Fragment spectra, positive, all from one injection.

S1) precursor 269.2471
mz:219.2108 int:1.00 "C16H27+ (loss of CH6O2)"
mz:69.0701 int:0.83 "C5H9+"
mz:83.0857 int:0.75 "C6H11+"
mz:97.1012 int:0.74 "C7H13+"
mz:135.1167 int:0.69 "C10H15+"
mz:95.0854 int:0.62 "C7H11+"
mz:149.1322 int:0.58
mz:237.2213 int:0.54 "C16H29O+ (loss of CH4O)"
mz:121.1010 int:0.52 "C9H13+"
mz:57.0703 int:0.50 "C4H9+"
Annotation?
The ion is C17H33O2+. Likely class: Fatty Acyls. Confidence 1.00. It comes off at 442 s.
Ranked candidates for C17H34O3 [M+H-H2O]+: 0.07 methyl 7-hydroxyhexadecanoate, CCCCCCCCCC(O)CCCCCC(=O)OC; 0.07 methyl 10-hydroxyhexadecanoate, CCCCCCC(O)CCCCCCCCC(=O)OC; 0.06 methyl 8-hydroxyhexadecanoate, CCCCCCCCC(O)CCCCCCC(=O)OC; 0.05 methyl 6-hydroxyhexadecanoate, CCCCCCCCCCC(O)CCCCC(=O)OC; 0.03 methyl 9-hydroxyhexadecanoate, CCCCCCCC(O)CCCCCCCC(=O)OC; 0.72 not listed

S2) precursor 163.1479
mz:81.0700 int:1.00 "C6H9+ (loss of C6H10)"
mz:163.1480 int:0.93 "C12H19+ precursor"
mz:107.0855 int:0.72 "C8H11+ (loss of C4H8)"
mz:95.0855 int:0.54 "C7H11+ (loss of C5H8)"
mz:67.0546 int:0.53 "C5H7+ (loss of C7H12)"
mz:121.1010 int:0.52 "C9H13+ (loss of C3H6)"
mz:93.0698 int:0.45 "C7H9+ (loss of C5H10)"
mz:79.0543 int:0.27 "C6H7+ (loss of C6H12)"
mz:113.9637 int:0.18
mz:105.0335 int:0.15
What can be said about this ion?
The ion is C12H19+. Confidence 1.00. It comes off at 404 s.

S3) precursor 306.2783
mz:264.2683 int:1.00 "C18H34N+ (loss of C2H2O)"
mz:306.2784 int:0.16 "C20H36NO+ precursor"
mz:265.2739 int:0.08
mz:93.0699 int:0.05 "C7H9+"
mz:82.0652 int:0.05 "C5H8N+"
mz:121.1011 int:0.04 "C9H13+"
mz:67.0545 int:0.04 "C5H7+"
mz:79.0544 int:0.04
mz:95.0854 int:0.03
mz:107.0855 int:0.03
What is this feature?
Ion formula probably C20H36NO+. Confidence 0.74. It comes off at 409 s.

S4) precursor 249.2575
mz:95.0855 int:1.00 "C7H11+"
mz:81.0700 int:0.73 "C6H9+"
mz:67.0545 int:0.52 "C5H7+"
mz:109.1011 int:0.46 "C8H13+"
mz:69.0702 int:0.21 "C5H9+"
mz:97.1012 int:0.19 "C7H13+"
mz:83.0856 int:0.18 "C6H11+"
mz:123.1167 int:0.14 "C9H15+"
mz:55.0548 int:0.11 "C4H7+"
mz:249.2575 int:0.07 "C18H33+ precursor"
Annotation?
The ion is C18H33+. Confidence 1.00. It comes off at 421 s.

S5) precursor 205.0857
mz:149.0233 int:1.00 "C8H5O3+ (loss of C4H8)"
mz:113.9637 int:0.16
mz:131.0855 int:0.10 "C10H11+ (loss of C2H2O3)"
mz:91.0542 int:0.08 "C7H7+"
mz:131.9742 int:0.07
mz:57.0704 int:0.07 "C4H9+"
mz:93.0699 int:0.07 "C7H9+"
mz:187.1480 int:0.07
mz:145.1010 int:0.06
mz:107.0855 int:0.06 "C8H11+ (loss of C4H2O3)"
Best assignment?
The ion is C12H13O3+. Confidence 1.00. It comes off at 408 s.

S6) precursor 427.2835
mz:165.0911 int:1.00 "C10H13O2+"
mz:85.0285 int:0.32 "C4H5O2+"
mz:95.0854 int:0.28 "C7H11+"
mz:81.0698 int:0.26 "C6H9+"
mz:135.1168 int:0.18 "C10H15+"
mz:93.0698 int:0.17 "C7H9+"
mz:205.1223 int:0.16 "C13H17O2+"
mz:121.1013 int:0.16 "C9H13+"
mz:427.2793 int:0.15 "C27H39O4+ precursor"
mz:149.0961 int:0.10 "C10H13O+"
Identity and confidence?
Ion formula probably C27H39O4+. Confidence 0.82. It comes off at 446 s.

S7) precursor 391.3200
mz:123.0439 int:1.00 "C7H7O2+"
mz:163.0752 int:0.52 "C10H11O2+"
mz:149.0595 int:0.33 "C9H9O2+"
mz:69.0701 int:0.17 "C5H9+"
mz:83.0854 int:0.12 "C6H11+"
mz:359.2584 int:0.10
mz:373.3096 int:0.10 "C25H41O2+ (loss of H2O)"
mz:137.0592 int:0.09 "C8H9O2+"
mz:391.3232 int:0.08 "C25H43O3+ precursor"
mz:97.1011 int:0.08 "C7H13+"
Identity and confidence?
The ion is C25H43O3+. Likely class: Fatty Acyls. Confidence 1.00. It comes off at 444 s.
Ranked candidates for C25H42O3 [M+H]+: 0.10 1-(3,5-dihydroxyphenyl)nonadecan-2-one, CCCCCCCCCCCCCCCCCC(=O)Cc1cc(O)cc(O)c1; 0.03 OCCCCCCCCCCC=CCCCCCCCc1cc(O)cc(O)c1 (in silico); 0.87 not listed

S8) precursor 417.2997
mz:165.0910 int:1.00 "C10H13O2+"
mz:205.1222 int:0.18 "C13H17O2+"
mz:95.0856 int:0.16 "C7H11+"
mz:177.0910 int:0.15 "C11H13O2+"
mz:123.0440 int:0.15 "C7H7O2+"
mz:81.0700 int:0.14 "C6H9+"
mz:149.0961 int:0.14 "C10H13O+"
mz:191.1064 int:0.13 "C12H15O2+"
mz:109.1011 int:0.13 "C8H13+"
mz:399.2884 int:0.13 "C26H39O3+ (loss of H2O)"
Identity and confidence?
The ion is C26H41O4+. Likely class: Prenol lipids. Confidence 1.00. It comes off at 420 s.

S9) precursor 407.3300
mz:407.3292 int:1.00 "C29H43O+ precursor"
mz:95.0855 int:0.60 "C7H11+"
mz:201.1639 int:0.53 "C15H21+"
mz:151.0756 int:0.51
mz:81.0700 int:0.46 "C6H9+"
mz:159.1166 int:0.46 "C12H15+"
mz:121.1010 int:0.41 "C9H13+"
mz:173.1326 int:0.40 "C13H17+"
mz:107.0856 int:0.38 "C8H11+"
mz:109.1011 int:0.38 "C8H13+"
Which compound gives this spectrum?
The ion is C29H43O+. Confidence 0.94. It comes off at 408 s.

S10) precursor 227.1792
mz:227.1794 int:1.00 "C17H23+ precursor"
mz:171.1169 int:0.27 "C13H15+ (loss of C4H8)"
mz:90.9765 int:0.23
mz:157.1010 int:0.15 "C12H13+ (loss of C5H10)"
mz:185.1318 int:0.09 "C14H17+ (loss of C3H6)"
mz:143.0852 int:0.09 "C11H11+ (loss of C6H12)"
mz:69.0703 int:0.04 "C5H9+"
mz:109.0227 int:0.04
mz:133.9732 int:0.04
Best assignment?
The ion is C17H23+. Possibly formed in the source. Confidence 1.00. It comes off at 439 s.

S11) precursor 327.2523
mz:295.2265 int:1.00 "C18H31O3+ (loss of CH4O)"
mz:277.2157 int:0.64 "C18H29O2+ (loss of CH6O2)"
mz:81.0699 int:0.25 "C6H9+"
mz:95.0855 int:0.24 "C7H11+"
mz:93.0699 int:0.19 "C7H9+"
mz:109.1010 int:0.17 "C8H13+"
mz:71.0857 int:0.16 "C5H11+"
mz:151.1118 int:0.14 "C10H15O+"
mz:121.1009 int:0.14 "C9H13+"
mz:67.0546 int:0.13 "C5H7+"
What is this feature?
C19H35O4+; most likely C19H34O4 as [M+H]+. No structure assigned. Confidence 0.96. It comes off at 415 s.

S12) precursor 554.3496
mz:151.0753 int:1.00 "C9H11O2+"
mz:126.0219 int:0.80 "C2H8NO3S+"
mz:191.1067 int:0.38 "C12H15O2+"
mz:189.1276 int:0.16 "C13H17O+"
mz:205.1221 int:0.16 "C13H17O2+"
mz:175.1117 int:0.13 "C12H15O+"
mz:429.3370 int:0.09 "C28H45O3+"
mz:177.0908 int:0.05 "C11H13O2+"
mz:97.1009 int:0.04
mz:404.2829 int:0.04
Best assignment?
C30H52NO6S+; most likely C30H51NO6S as [M+H]+. No structure assigned. Likely class: Prenol lipids. Confidence 0.95. It comes off at 405 s.
Ranked candidates for C30H51NO6S [M+H]+: 0.20 Cc1c(O)cc2c(c1C)OC(C)(CCCC(C)CCCC(C)CCCC(C)C(=O)NCCS(=O)(=O)O)CC2 (in silico); 0.80 not listed

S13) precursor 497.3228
mz:155.0104 int:1.00 "C3H8O5P+"
mz:98.9841 int:0.45 "H4O4P+"
mz:173.0210 int:0.13 "C3H10O6P+"
mz:229.0470 int:0.12 "C6H14O7P+"
mz:97.1013 int:0.08 "C7H13+"
mz:83.0855 int:0.07 "C6H11+"
mz:57.0339 int:0.07 "C3H5O+"
mz:69.0702 int:0.04 "C5H9+"
mz:57.0702 int:0.04
mz:89.0598 int:0.03
Best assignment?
Lipid LPG O-18:1 (C24H49O8P, [M+H]+); chains and positions are not fixed. Confidence 0.95. It comes off at 451 s.

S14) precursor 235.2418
mz:95.0855 int:1.00 "C7H11+"
mz:81.0700 int:0.88 "C6H9+"
mz:109.1011 int:0.80 "C8H13+"
mz:67.0545 int:0.60 "C5H7+"
mz:123.1167 int:0.45 "C9H15+"
mz:235.2416 int:0.28 "C17H31+ precursor"
mz:83.0856 int:0.11 "C6H11+"
mz:137.1327 int:0.10 "C10H17+ (loss of C7H14)"
mz:93.0698 int:0.10 "C7H9+"
mz:97.1012 int:0.10 "C7H13+"
Which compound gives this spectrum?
The ion is C17H31+. Confidence 1.00. It comes off at 431 s.
Ranked candidates: 0.07 heptadeca-8,10-dien-7-ol, CCCCCCC=CC=CC(O)CCCCCC as [M+H-H2O]+; 0.07 heptadeca-9,11-dien-8-ol, CCCCCC=CC=CC(O)CCCCCCC as [M+H-H2O]+; 0.07 heptadeca-7,9-dien-6-ol, CCCCCCCC=CC=CC(O)CCCCC as [M+H-H2O]+; 0.07 3Z,6Z,9Z-Heptadecatriene, CCC=CCC=CCC=CCCCCCCC as [M+H]+; 0.72 not listed

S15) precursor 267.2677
mz:95.0855 int:1.00 "C7H11+"
mz:81.0700 int:0.71 "C6H9+"
mz:109.1011 int:0.56 "C8H13+"
mz:69.0701 int:0.42 "C5H9+"
mz:67.0546 int:0.42 "C5H7+"
mz:83.0856 int:0.40 "C6H11+"
mz:97.1013 int:0.32 "C7H13+"
mz:267.2655 int:0.26 "C18H35O+ precursor"
mz:57.0703 int:0.24 "C4H9+"
mz:55.0546 int:0.20 "C4H7+"
Which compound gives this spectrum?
The ion is C18H35O+. Likely class: Fatty Acyls. Confidence 1.00. It comes off at 422 s.

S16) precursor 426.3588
mz:85.0285 int:1.00 "C4H5O2+"
mz:149.0961 int:0.46 "C10H13O+"
mz:426.3573 int:0.37 "C25H48NO4+ precursor"
mz:60.0812 int:0.14 "C3H10N+"
mz:150.0995 int:0.08
mz:95.0854 int:0.04 "C7H11+"
mz:81.0700 int:0.04 "C6H9+"
mz:121.1007 int:0.04
mz:109.1011 int:0.04
mz:189.1273 int:0.03
Annotation?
Fragments are those of a acylcarnitine. Mass fits CAR 18:1, C25H47NO4, as [M+H]+. It comes off at 410 s.

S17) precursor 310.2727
mz:292.2630 int:1.00 "C19H34NO+ (loss of H2O)"
mz:264.2682 int:0.12 "C18H34N+ (loss of CH2O2)"
mz:293.2660 int:0.11
mz:110.0600 int:0.10 "C6H8NO+"
mz:310.2729 int:0.06 "C19H36NO2+ precursor"
mz:95.0855 int:0.05 "C7H11+"
mz:81.0700 int:0.04
mz:96.0443 int:0.03
mz:268.2645 int:0.03
mz:67.0545 int:0.03
What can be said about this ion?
The ion is C19H36NO2+. Confidence 1.00. It comes off at 420 s.

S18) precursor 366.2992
mz:366.3004 int:1.00 "C22H40NO3+ precursor"
mz:86.0601 int:0.37 "C4H8NO+"
mz:348.2896 int:0.28 "C22H38NO2+ (loss of H2O)"
mz:95.0854 int:0.18 "C7H11+"
mz:81.0700 int:0.14 "C6H9+"
mz:104.0706 int:0.08 "C4H10NO2+"
mz:70.0655 int:0.06 "C4H8N+"
mz:67.0545 int:0.06 "C5H7+"
mz:147.1171 int:0.06 "C11H15+"
mz:119.0854 int:0.06 "C9H11+"
Which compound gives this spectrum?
The ion is C22H40NO3+. Confidence 0.99. It comes off at 423 s.

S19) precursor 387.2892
mz:191.1065 int:1.00 "C12H15O2+"
mz:175.1119 int:0.48 "C12H15O+"
mz:151.0750 int:0.45 "C9H11O2+"
mz:205.1222 int:0.43 "C13H17O2+"
mz:387.2883 int:0.39 "C25H39O3+ precursor"
mz:177.0910 int:0.36 "C11H13O2+"
mz:189.1275 int:0.32 "C13H17O+"
mz:369.2793 int:0.16 "C25H37O2+ (loss of H2O)"
mz:161.0961 int:0.15 "C11H13O+"
mz:372.1827 int:0.08
What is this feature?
Ion formula probably C25H39O3+. Confidence 0.89. It comes off at 443 s.

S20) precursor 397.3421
mz:70.0654 int:1.00 "C4H8N+"
mz:379.3323 int:0.17 "C23H43N2O2+ (loss of H2O)"
mz:86.0965 int:0.11 "C5H12N+"
mz:75.0443 int:0.08 "C3H7O2+"
mz:132.1020 int:0.06 "C6H14NO2+"
mz:294.2778 int:0.06 "C19H36NO+"
mz:98.9842 int:0.05
mz:58.0656 int:0.05 "C3H8N+"
mz:71.0858 int:0.05 "C5H11+"
mz:57.0703 int:0.04
Annotation?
C23H45N2O3+; most likely C23H44N2O3 as [M+H]+. No structure assigned. Likely class: Carboxylic acids and derivatives. Confidence 0.76. It comes off at 422 s.

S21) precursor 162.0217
mz:116.0164 int:1.00 "C4H6NOS+ (loss of CH2O2)"
mz:162.0218 int:0.84 "C5H8NO3S+ precursor"
mz:120.9953 int:0.67 "C3H5O3S+ (loss of C2H3N)"
mz:119.0856 int:0.39
mz:74.0062 int:0.36 "C2H4NS+ (loss of C3H4O3)"
mz:105.0698 int:0.35
mz:91.0542 int:0.32
mz:120.0114 int:0.31 "C3H6NO2S+ (loss of C2H2O)"
mz:74.0238 int:0.26 "C2H4NO2+ (loss of C3H4OS)"
mz:92.0166 int:0.25 "C2H6NOS+ (loss of C3H2O2)"
Which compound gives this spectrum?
The ion is C5H8NO3S+. Likely class: Carboxylic acids and derivatives. Confidence 0.99. It comes off at 403 s.

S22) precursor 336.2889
mz:74.0603 int:1.00 "C3H8NO+"
mz:81.0699 int:0.11 "C6H9+"
mz:95.0854 int:0.08 "C7H11+"
mz:109.1012 int:0.07 "C8H13+"
mz:67.0545 int:0.06 "C5H7+"
mz:245.2261 int:0.05 "C18H29+ (loss of C3H9NO2)"
mz:56.0499 int:0.05
mz:263.2356 int:0.04
mz:121.1012 int:0.04 "C9H13+"
mz:133.1011 int:0.04 "C10H13+"
What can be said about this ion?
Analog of NAE 18:2; mass difference +12.0000, +C. Formula C21H37NO2, [M+H]+. The scaffold is a hypothesis. It comes off at 451 s.

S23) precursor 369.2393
mz:369.2401 int:1.00 "C24H33O3+ precursor"
mz:107.0856 int:0.85 "C8H11+"
mz:161.1325 int:0.81 "C12H17+"
mz:149.1326 int:0.81 "C11H17+"
mz:121.1013 int:0.60 "C9H13+"
mz:147.1167 int:0.57 "C11H15+"
mz:95.0855 int:0.45 "C7H11+"
mz:81.0701 int:0.31 "C6H9+"
mz:119.0859 int:0.30 "C9H11+"
mz:109.1011 int:0.28 "C8H13+"
Identity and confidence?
The ion is C24H33O3+. Confidence 1.00. It comes off at 427 s.

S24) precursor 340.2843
mz:340.2845 int:1.00 "C20H38NO3+ precursor"
mz:60.0448 int:0.30 "C2H6NO+"
mz:298.2737 int:0.27 "C18H36NO2+ (loss of C2H2O)"
mz:95.0855 int:0.24 "C7H11+"
mz:83.0856 int:0.23 "C6H11+"
mz:97.1011 int:0.20 "C7H13+"
mz:81.0700 int:0.19 "C6H9+"
mz:280.2635 int:0.18 "C18H34NO+ (loss of C2H4O2)"
mz:69.0702 int:0.17 "C5H9+"
mz:109.1011 int:0.14 "C8H13+"
What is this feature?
The ion is C20H38NO3+. Confidence 1.00. It comes off at 435 s.

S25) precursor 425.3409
mz:425.3413 int:1.00 "C29H45O2+ precursor"
mz:95.0856 int:0.66 "C7H11+"
mz:121.1009 int:0.60 "C9H13+"
mz:109.1011 int:0.52 "C8H13+"
mz:107.0854 int:0.50 "C8H11+"
mz:133.1015 int:0.47 "C10H13+"
mz:163.1484 int:0.38 "C12H19+"
mz:407.3305 int:0.38 "C29H43O+ (loss of H2O)"
mz:201.1635 int:0.37 "C15H21+"
mz:147.1167 int:0.37 "C11H15+"
Annotation?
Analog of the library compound (CC(=CCCC(C)C1CCC2(C)C3=CCC4C(C)(C)C(=O)CCC4(C)C3CCC12C)C(=O)O); mass difference -30.0106, -CH2O. So [M+H]+ of C29H44O2. The formula is firmer than the structure. It comes off at 444 s.

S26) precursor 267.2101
mz:267.2102 int:1.00 "C20H27+ precursor"
mz:183.1169 int:0.60 "C14H15+ (loss of C6H12)"
mz:197.1319 int:0.28 "C15H17+ (loss of C5H10)"
mz:141.0700 int:0.22 "C11H9+"
mz:129.0696 int:0.12 "C10H9+"
mz:155.0856 int:0.11 "C12H11+"
mz:220.9068 int:0.10
mz:81.0701 int:0.10 "C6H9+"
mz:169.1007 int:0.09 "C13H13+ (loss of C7H14)"
mz:225.1631 int:0.08 "C17H21+ (loss of C3H6)"
Which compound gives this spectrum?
The ion is C20H27+. Confidence 0.97. It comes off at 446 s.
Ranked candidates for C20H28O [M+H-H2O]+: 0.22 Dehydroabietal, CC(C)c1ccc2c(c1)CCC1C(C)(C=O)CCCC21C; 0.78 not listed

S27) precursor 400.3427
mz:85.0284 int:1.00 "C4H5O2+"
mz:400.3416 int:0.38 "C23H46NO4+ precursor"
mz:60.0812 int:0.11 "C3H10N+"
mz:197.0807 int:0.09
mz:95.0855 int:0.07 "C7H11+"
mz:341.2682 int:0.05 "C20H37O4+ (loss of C3H9N)"
mz:81.0700 int:0.04 "C6H9+"
mz:109.1012 int:0.04 "C8H13+"
mz:161.1325 int:0.03
mz:147.1168 int:0.03
What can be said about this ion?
Level 3: CAR 16:0 | C23H45NO4 | [M+H]+. It comes off at 400 s.

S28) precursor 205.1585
mz:205.1587 int:1.00 "C14H21O+ precursor"
mz:131.0855 int:0.23 "C10H11+ (loss of C4H10O)"
mz:91.0542 int:0.17 "C7H7+"
mz:113.9637 int:0.16
mz:93.0699 int:0.16 "C7H9+"
mz:117.0698 int:0.12 "C9H9+ (loss of C5H12O)"
mz:145.1012 int:0.11 "C11H13+ (loss of C3H8O)"
mz:95.0855 int:0.11 "C7H11+"
mz:67.0546 int:0.11 "C5H7+"
mz:187.1482 int:0.10 "C14H19+ (loss of H2O)"
What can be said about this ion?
The ion is C14H21O+. Confidence 1.00. It comes off at 409 s.

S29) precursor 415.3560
mz:151.0753 int:1.00 "C9H11O2+"
mz:177.0910 int:0.49 "C11H13O2+"
mz:191.1061 int:0.48 "C12H15O2+"
mz:85.0284 int:0.44 "C4H5O2+"
mz:95.0853 int:0.31 "C7H11+"
mz:205.1217 int:0.28 "C13H17O2+"
mz:109.1010 int:0.20 "C8H13+"
mz:135.1168 int:0.08 "C10H15+"
mz:81.0700 int:0.08 "C6H9+"
mz:69.0700 int:0.08 "C5H9+"
What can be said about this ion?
Ion formula probably C28H47O2+. Confidence 0.58. It comes off at 420 s.

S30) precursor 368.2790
mz:106.0499 int:1.00 "C3H8NO3+"
mz:60.0448 int:0.26 "C2H6NO+"
mz:88.0393 int:0.17 "C3H6NO2+"
mz:95.0855 int:0.17 "C7H11+"
mz:81.0701 int:0.09 "C6H9+"
mz:69.0702 int:0.08 "C5H9+"
mz:119.0851 int:0.08 "C9H11+"
mz:109.1010 int:0.07 "C8H13+"
mz:67.0545 int:0.06 "C5H7+"
mz:83.0855 int:0.05 "C6H11+"
What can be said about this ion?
The ion is C21H38NO4+. Likely class: Carboxylic acids and derivatives. Confidence 1.00. It comes off at 403 s.

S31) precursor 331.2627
mz:331.2634 int:1.00 "C22H35O2+ precursor"
mz:105.0700 int:0.36 "C8H9+"
mz:91.0542 int:0.36 "C7H7+"
mz:81.0701 int:0.28 "C6H9+"
mz:95.0858 int:0.21 "C7H11+"
mz:119.0854 int:0.19 "C9H11+"
mz:177.0906 int:0.14 "C11H13O2+"
mz:109.1011 int:0.14 "C8H13+"
mz:239.1552 int:0.13
mz:131.0863 int:0.12 "C10H11+"
Which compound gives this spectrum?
The ion is C22H35O2+. Confidence 1.00. It comes off at 417 s.

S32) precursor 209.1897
mz:209.1898 int:1.00 "C14H25O+ precursor"
mz:69.0702 int:0.89 "C5H9+"
mz:191.1791 int:0.72 "C14H23+ (loss of H2O)"
mz:95.0855 int:0.69 "C7H11+"
mz:135.1169 int:0.60 "C10H15+ (loss of C4H10O)"
mz:117.9595 int:0.52
mz:81.0699 int:0.48 "C6H9+"
mz:121.1011 int:0.44 "C9H13+ (loss of C5H12O)"
mz:109.1011 int:0.38 "C8H13+"
mz:97.1010 int:0.38 "C7H13+"
Best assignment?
The ion is C14H25O+. Likely class: Fatty Acyls. Confidence 1.00. It comes off at 418 s.

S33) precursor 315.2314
mz:315.2311 int:1.00 "C21H31O2+ precursor"
mz:131.0856 int:0.32 "C10H11+"
mz:117.0698 int:0.31 "C9H9+"
mz:95.0856 int:0.27 "C7H11+"
mz:93.0698 int:0.15 "C7H9+"
mz:159.1164 int:0.15 "C12H15+"
mz:283.2054 int:0.14 "C20H27O+ (loss of CH4O)"
mz:145.1014 int:0.13 "C11H13+"
mz:173.1324 int:0.13 "C13H17+"
mz:119.0855 int:0.12 "C9H11+"
What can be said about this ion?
The ion is C21H31O2+. Confidence 1.00. It comes off at 423 s.

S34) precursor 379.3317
mz:70.0654 int:1.00 "C4H8N+"
mz:86.0600 int:0.08 "C4H8NO+"
mz:155.1179 int:0.04
Identity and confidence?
The ion is C23H43N2O2+. This ion alone may not settle the call. Confidence 0.91. It comes off at 425 s.

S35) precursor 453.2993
mz:165.0909 int:1.00 "C10H13O2+"
mz:453.3001 int:0.24 "C29H41O4+ precursor"
mz:205.1218 int:0.17 "C13H17O2+"
mz:81.0699 int:0.09 "C6H9+"
mz:109.1015 int:0.08 "C8H13+"
mz:95.0854 int:0.08 "C7H11+"
mz:121.1014 int:0.06 "C9H13+"
mz:93.0699 int:0.06 "C7H9+"
mz:105.0699 int:0.06 "C8H9+"
mz:119.0849 int:0.06 "C9H11+"
What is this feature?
The ion is C29H41O4+. Likely class: Prenol lipids. Confidence 0.99. It comes off at 436 s.

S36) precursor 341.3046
mz:95.0855 int:1.00 "C7H11+"
mz:81.0700 int:0.80 "C6H9+"
mz:97.1011 int:0.64 "C7H13+"
mz:109.1012 int:0.55 "C8H13+"
mz:83.0856 int:0.50 "C6H11+"
mz:67.0545 int:0.35 "C5H7+"
mz:267.2679 int:0.34 "C18H35O+ (loss of C3H6O2)"
mz:123.1168 int:0.31 "C9H15+"
mz:69.0702 int:0.30 "C5H9+"
mz:57.0704 int:0.26 "C4H9+"
Identity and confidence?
The ion is C21H41O3+. Confidence 1.00. It comes off at 419 s.

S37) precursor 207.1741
mz:149.1324 int:1.00 "C11H17+ (loss of C3H6O)"
mz:189.1636 int:0.51 "C14H21+ (loss of H2O)"
mz:207.1743 int:0.48 "C14H23O+ precursor"
mz:95.0855 int:0.32 "C7H11+"
mz:115.9640 int:0.28
mz:107.0855 int:0.26 "C8H11+"
mz:147.1167 int:0.22 "C11H15+ (loss of C3H8O)"
mz:81.0700 int:0.22 "C6H9+"
mz:93.0699 int:0.22 "C7H9+"
mz:133.1010 int:0.22 "C10H13+ (loss of C4H10O)"
Identity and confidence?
The ion is C14H23O+. Confidence 1.00. It comes off at 428 s.
Ranked candidates for C14H22O [M+H]+: 0.10 alpha-Irone, CC(=O)C=CC1C(C)=CCC(C)C1(C)C; 0.90 not listed

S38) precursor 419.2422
mz:197.0808 int:1.00 "C10H13O4+"
mz:95.0855 int:0.11 "C7H11+"
mz:235.0959 int:0.10 "C13H15O4+"
mz:109.1011 int:0.09 "C8H13+"
mz:81.0701 int:0.08 "C6H9+"
mz:107.0855 int:0.08 "C8H11+"
mz:123.1167 int:0.08 "C9H15+"
mz:237.1117 int:0.07 "C13H17O4+"
mz:231.1015 int:0.07 "C14H15O3+"
mz:93.0697 int:0.06 "C7H9+"
Identity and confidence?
The ion is C24H35O6+. Likely class: Prenol lipids. Confidence 1.00. It comes off at 402 s.

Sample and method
Sample origin: Homo sapiens
MS platform: Q Exactive
Preparation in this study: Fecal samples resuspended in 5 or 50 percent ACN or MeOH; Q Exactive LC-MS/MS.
Sample: material: feces; extract: 50% methanol
Study: Fecal characterization test dataset
Keywords: feces
